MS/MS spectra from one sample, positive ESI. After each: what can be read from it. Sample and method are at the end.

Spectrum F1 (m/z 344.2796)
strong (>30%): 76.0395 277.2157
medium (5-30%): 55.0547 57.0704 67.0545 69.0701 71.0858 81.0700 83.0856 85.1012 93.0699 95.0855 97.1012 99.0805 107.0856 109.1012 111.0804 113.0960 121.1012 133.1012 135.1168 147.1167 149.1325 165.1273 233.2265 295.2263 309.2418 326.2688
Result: Ion formula C19H38NO4+; adduct and structure open. Class: Carboxylic acids and derivatives. RT = 4.7 min.
Peak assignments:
- 55.0547 C4H7+
- 57.0704 C4H9+
- 67.0545 C5H7+
- 69.0701 C5H9+
- 71.0858 C5H11+
- 76.0395 C2H6NO2+
- 81.0700 C6H9+
- 83.0856 C6H11+
- 85.1012 C6H13+
- 93.0699 C7H9+
- 95.0855 C7H11+
- 97.1012 C7H13+
- 99.0805 C6H11O+
- 107.0856 C8H11+
- 109.1012 C8H13+
- 111.0804 C7H11O+
- 113.0960 C7H13O+
- 121.1012 C9H13+
- 133.1012 C10H13+
- 135.1168 C10H15+
- 147.1167 C11H15+
- 149.1325 C11H17+
- 165.1273 C11H17O+
- 233.2265 C17H29+
- 277.2157 C18H29O2+ (loss of CH9NO2)
- 295.2263 C18H31O3+ (loss of CH7NO)
- 309.2418 C19H33O3+ (loss of H2O + NH3)
- 326.2688 C19H36NO3+ (loss of H2O)

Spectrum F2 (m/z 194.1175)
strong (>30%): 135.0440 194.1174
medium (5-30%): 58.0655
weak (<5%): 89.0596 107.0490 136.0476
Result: Likely formula C11H16NO2 ([M]+, ion C11H16NO2+). RT = 4.8 min.
Chance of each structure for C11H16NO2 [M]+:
- 0.57 (4-carboxyphenyl)methyl-trimethylazanium, C[N+](C)(C)Cc1ccc(C(=O)O)cc1
- 0.06 (3-carboxyphenyl)methyl-trimethylazanium, C[N+](C)(C)Cc1cccc(C(=O)O)c1
- 0.37 other
Peak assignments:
- 58.0655 C3H8N+
- 107.0490 C7H7O+ (loss of C4H9NO)
- 135.0440 C8H7O2+ (loss of C3H9N)
- 194.1174 C11H16NO2+ (precursor)

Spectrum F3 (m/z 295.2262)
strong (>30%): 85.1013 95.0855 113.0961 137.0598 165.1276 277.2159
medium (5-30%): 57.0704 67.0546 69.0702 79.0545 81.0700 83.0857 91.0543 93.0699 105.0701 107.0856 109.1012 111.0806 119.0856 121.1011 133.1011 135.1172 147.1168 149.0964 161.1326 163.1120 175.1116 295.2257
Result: Ion formula C18H31O3+; adduct and structure open. RT = 4.7 min.
Chance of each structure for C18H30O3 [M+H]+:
- 0.23 8-(5-hexylfuran-2-yl)octanoic acid, CCCCCCc1ccc(CCCCCCCC(=O)O)o1
- 0.77 other
Peak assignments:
- 57.0704 C4H9+
- 67.0546 C5H7+
- 69.0702 C5H9+
- 79.0545 C6H7+
- 81.0700 C6H9+
- 83.0857 C6H11+
- 85.1013 C6H13+
- 91.0543 C7H7+
- 93.0699 C7H9+
- 95.0855 C7H11+
- 105.0701 C8H9+
- 107.0856 C8H11+
- 109.1012 C8H13+
- 111.0806 C7H11O+
- 113.0961 C7H13O+
- 119.0856 C9H11+
- 121.1011 C9H13+
- 133.1011 C10H13+
- 135.1172 C10H15+
- 137.0598 C8H9O2+
- 147.1168 C11H15+
- 149.0964 C10H13O+
- 161.1326 C12H17+
- 163.1120 C11H15O+
- 165.1276 C11H17O+
- 277.2159 C18H29O2+ (loss of H2O)
- 295.2257 C18H31O3+ (precursor)

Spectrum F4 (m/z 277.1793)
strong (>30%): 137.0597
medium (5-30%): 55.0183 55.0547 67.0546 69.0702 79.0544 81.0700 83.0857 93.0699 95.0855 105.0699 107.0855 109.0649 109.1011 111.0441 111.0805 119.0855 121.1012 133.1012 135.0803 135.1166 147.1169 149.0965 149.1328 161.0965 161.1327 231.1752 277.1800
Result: Ion formula C17H25O3+; adduct and structure open. RT = 4.7 min.
Peak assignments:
- 55.0183 C3H3O+
- 55.0547 C4H7+
- 67.0546 C5H7+
- 69.0702 C5H9+
- 79.0544 C6H7+
- 81.0700 C6H9+
- 83.0857 C6H11+
- 93.0699 C7H9+
- 95.0855 C7H11+
- 105.0699 C8H9+
- 107.0855 C8H11+
- 109.0649 C7H9O+
- 109.1011 C8H13+
- 111.0441 C6H7O2+
- 111.0805 C7H11O+
- 119.0855 C9H11+
- 121.1012 C9H13+
- 133.1012 C10H13+
- 135.0803 C9H11O+
- 135.1166 C10H15+
- 137.0597 C8H9O2+
- 147.1169 C11H15+
- 149.0965 C10H13O+
- 149.1328 C11H17+
- 161.0965 C11H13O+
- 161.1327 C12H17+
- 231.1752 C16H23O+ (loss of CH2O2)
- 277.1800 C17H25O3+ (precursor)

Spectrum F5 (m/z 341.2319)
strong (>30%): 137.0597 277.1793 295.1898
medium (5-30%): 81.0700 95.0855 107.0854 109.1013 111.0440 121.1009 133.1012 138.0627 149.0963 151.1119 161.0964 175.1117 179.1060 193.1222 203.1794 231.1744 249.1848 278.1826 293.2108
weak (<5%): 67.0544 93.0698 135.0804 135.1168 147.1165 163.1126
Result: Likely formula C19H32O5 ([M+H]+, ion C19H33O5+). RT = 4.7 min.
Chance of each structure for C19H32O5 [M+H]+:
- 0.26 COC(=O)CCCCCCCCCCC1(OC)OC(=O)C(C)=C1C
- 0.03 CCOC(=O)CCCCCCCCCCC1(O)OC(=O)C(C)=C1C (in silico)
- 0.71 other
Peak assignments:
- 67.0544 C5H7+
- 81.0700 C6H9+
- 93.0698 C7H9+
- 95.0855 C7H11+
- 107.0854 C8H11+
- 109.1013 C8H13+
- 111.0440 C6H7O2+
- 121.1009 C9H13+
- 133.1012 C10H13+
- 135.0804 C9H11O+
- 135.1168 C10H15+
- 137.0597 C8H9O2+
- 149.0963 C10H13O+
- 151.1119 C10H15O+
- 161.0964 C11H13O+
- 163.1126 C11H15O+
- 175.1117 C12H15O+
- 179.1060 C11H15O2+
- 193.1222 C12H17O2+
- 203.1794 C15H23+
- 231.1744 C16H23O+
- 249.1848 C16H25O2+ (loss of C3H8O3)
- 277.1793 C17H25O3+ (loss of C2H8O2)
- 293.2108 C18H29O3+ (loss of CH4O2)
- 295.1898 C17H27O4+ (loss of C2H6O)

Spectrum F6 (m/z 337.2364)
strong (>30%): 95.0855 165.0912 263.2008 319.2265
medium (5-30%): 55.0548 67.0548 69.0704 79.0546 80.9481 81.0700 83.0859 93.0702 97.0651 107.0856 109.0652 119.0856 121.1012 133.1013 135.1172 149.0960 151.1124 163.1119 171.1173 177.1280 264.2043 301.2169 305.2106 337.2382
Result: Likely formula C20H32O4 ([M+H]+, ion C20H33O4+). RT = 4.8 min.
Peak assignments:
- 55.0548 C4H7+
- 67.0548 C5H7+
- 69.0704 C5H9+
- 79.0546 C6H7+
- 81.0700 C6H9+
- 83.0859 C6H11+
- 93.0702 C7H9+
- 95.0855 C7H11+
- 97.0651 C6H9O+
- 107.0856 C8H11+
- 109.0652 C7H9O+
- 119.0856 C9H11+
- 121.1012 C9H13+
- 133.1013 C10H13+
- 135.1172 C10H15+
- 149.0960 C10H13O+
- 151.1124 C10H15O+
- 163.1119 C11H15O+
- 165.0912 C10H13O2+
- 171.1173 C13H15+
- 177.1280 C12H17O+
- 263.2008 C17H27O2+ (loss of C3H6O2)
- 301.2169 C20H29O2+ (loss of 2 H2O)
- 305.2106 C19H29O3+ (loss of CH4O)
- 319.2265 C20H31O3+ (loss of H2O)
- 337.2382 C20H33O4+ (precursor)

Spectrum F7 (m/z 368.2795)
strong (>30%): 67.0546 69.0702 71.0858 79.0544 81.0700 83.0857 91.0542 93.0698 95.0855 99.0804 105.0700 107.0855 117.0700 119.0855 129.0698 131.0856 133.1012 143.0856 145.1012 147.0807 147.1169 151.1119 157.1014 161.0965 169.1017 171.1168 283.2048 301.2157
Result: Likely formula C21H34O4 ([M+NH4]+, ion C21H38NO4+). RT = 4.8 min.
Peak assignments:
- 67.0546 C5H7+
- 69.0702 C5H9+
- 71.0858 C5H11+
- 79.0544 C6H7+
- 81.0700 C6H9+
- 83.0857 C6H11+
- 91.0542 C7H7+
- 93.0698 C7H9+
- 95.0855 C7H11+
- 99.0804 C6H11O+
- 105.0700 C8H9+
- 107.0855 C8H11+
- 117.0700 C9H9+
- 119.0855 C9H11+
- 129.0698 C10H9+
- 131.0856 C10H11+
- 133.1012 C10H13+
- 143.0856 C11H11+
- 145.1012 C11H13+
- 147.0807 C10H11O+
- 147.1169 C11H15+
- 151.1119 C10H15O+
- 157.1014 C12H13+
- 161.0965 C11H13O+
- 169.1017 C13H13+
- 171.1168 C13H15+
- 283.2048 C20H27O+ (loss of CH11NO3)
- 301.2157 C20H29O2+ (loss of CH9NO2)

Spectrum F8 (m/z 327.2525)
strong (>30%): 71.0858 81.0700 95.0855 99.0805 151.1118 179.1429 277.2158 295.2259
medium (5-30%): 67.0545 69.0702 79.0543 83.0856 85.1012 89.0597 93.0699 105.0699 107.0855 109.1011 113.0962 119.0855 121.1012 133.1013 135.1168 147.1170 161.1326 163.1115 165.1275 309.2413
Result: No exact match. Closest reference: FA 18:1;O methyl ester ([M+H-H2O]+ 295.2632), shifted by +31.9898 (+O2). Ion formula C19H35O4+. Treat the relationship as a lead only. RT = 4.8 min.
Peak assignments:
- 67.0545 C5H7+
- 69.0702 C5H9+
- 71.0858 C5H11+
- 79.0543 C6H7+
- 81.0700 C6H9+
- 83.0856 C6H11+
- 85.1012 C6H13+
- 93.0699 C7H9+
- 95.0855 C7H11+
- 105.0699 C8H9+
- 107.0855 C8H11+
- 109.1011 C8H13+
- 119.0855 C9H11+
- 121.1012 C9H13+
- 133.1013 C10H13+
- 135.1168 C10H15+
- 147.1170 C11H15+
- 151.1118 C10H15O+
- 161.1326 C12H17+
- 165.1275 C11H17O+
- 179.1429 C12H19O+
- 277.2158 C18H29O2+ (loss of CH6O2)
- 295.2259 C18H31O3+ (loss of CH4O)

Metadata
Source given for the study: environmental samples
Mass spectrometer: Q Exactive
Preparation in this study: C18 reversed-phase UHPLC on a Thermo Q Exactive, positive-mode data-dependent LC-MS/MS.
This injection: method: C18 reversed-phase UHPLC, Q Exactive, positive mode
Data set: EMP 500 Metabolomics
